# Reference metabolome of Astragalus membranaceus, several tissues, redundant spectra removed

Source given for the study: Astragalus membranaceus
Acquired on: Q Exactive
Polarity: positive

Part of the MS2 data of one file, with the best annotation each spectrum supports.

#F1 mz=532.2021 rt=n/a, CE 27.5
# VERY STRONG (50-100%)
109.0288 [C6H5O2+], 127.0391 [C6H7O3+]
# STRONG (15-50%)
69.0343 [C4H5O+], 81.0342 [C5H5O+], 85.0291 [C4H5O2+], 87.0082 [C3H3O3+], 97.0290 [C5H5O2+], 99.0446 [C5H7O2+], 105.0186 [C3H5O4+], 145.0496 [C6H9O4+], 159.0288 [C6H7O5+], 213.0393 [C9H9O6+], 231.0498 [C9H11O7+], 375.0922 [C15H19O11+], 393.1030 [C15H21O12+]
# MEDIUM (4-15%)
53.0395 [C4H5+], 103.0395 [C4H7O3+], 249.0600 [C9H13O8+]
What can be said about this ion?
Likely formula C23H30O13 ([M+NH4]+, ion C23H34NO13+).

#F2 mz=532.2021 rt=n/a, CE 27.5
# VERY STRONG (50-100%)
109.0288 [C6H5O2+], 127.0391 [C6H7O3+]
# STRONG (15-50%)
69.0343 [C4H5O+], 81.0342 [C5H5O+], 85.0291 [C4H5O2+], 87.0082 [C3H3O3+], 97.0290 [C5H5O2+], 99.0446 [C5H7O2+], 105.0186 [C3H5O4+], 145.0496 [C6H9O4+], 159.0288 [C6H7O5+], 213.0393 [C9H9O6+], 231.0498 [C9H11O7+], 375.0922 [C15H19O11+], 393.1030 [C15H21O12+]
# MEDIUM (4-15%)
53.0395 [C4H5+], 103.0395 [C4H7O3+], 249.0600 [C9H13O8+]
Which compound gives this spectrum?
Likely formula C23H30O13 ([M+NH4]+, ion C23H34NO13+).

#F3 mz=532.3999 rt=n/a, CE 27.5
# VERY STRONG (50-100%)
95.0861 [C7H11+], 109.1016 [C8H13+], 419.3307 [C30H43O+]
# STRONG (15-50%)
67.0551 [C5H7+], 81.0706 [C6H9+], 93.0705 [C7H9+], 105.0704 [C8H9+], 107.0859 [C8H11+], 119.0858 [C9H11+], 121.1014 [C9H13+], 133.1015 [C10H13+], 145.1014 [C11H13+], 147.1170 [C11H15+], 159.1169 [C12H15+], 173.1326 [C13H17+], 401.3217 [C30H41+], 479.3518 [C32H47O3+ (2 H2O + NH3 lost)], 497.3607
What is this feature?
Likely formula C32H50O5 ([M+NH4]+, ion C32H54NO5+). Class: Prenol lipids.
